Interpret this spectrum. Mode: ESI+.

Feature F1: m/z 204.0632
strong (>30%): 204.0633 [precursor] 126.0550 [C6H8NO2+] 138.0551 [C7H8NO2+] 102.0915 103.0947
medium (5-30%): 144.0657 [C6H10NO3+] 84.0445 [C4H6NO+] 104.0959 186.0758 158.1176 101.0169 98.0602 [C5H8NO+] 168.0656 [C8H10NO3+] 96.0444 [C5H6NO+] 84.0810 [C5H10N+] 110.0715
weak (<5%): 86.0969 162.0761 97.0285 [C5H5O2+] 116.0707 [C5H10NO2+] 186.1128 127.0388 [C6H7O3+] 128.0707 [C6H10NO2+] 173.0925 102.0550 [C4H8NO2+] 146.9613 108.0444 [C6H6NO+] 87.0998 186.0607 86.0603 [C4H8NO+]
Ion formula C9H11NNaO3+; adduct and structure open. This ion alone may not settle the call. (p = 0.96). Elutes at 22 s.

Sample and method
Species: Homo sapiens
MS platform: Q Exactive
Study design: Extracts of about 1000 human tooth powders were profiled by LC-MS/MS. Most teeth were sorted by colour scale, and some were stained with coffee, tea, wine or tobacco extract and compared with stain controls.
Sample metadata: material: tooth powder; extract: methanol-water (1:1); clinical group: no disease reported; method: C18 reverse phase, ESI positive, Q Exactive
Data set: phase2 1000 teeth
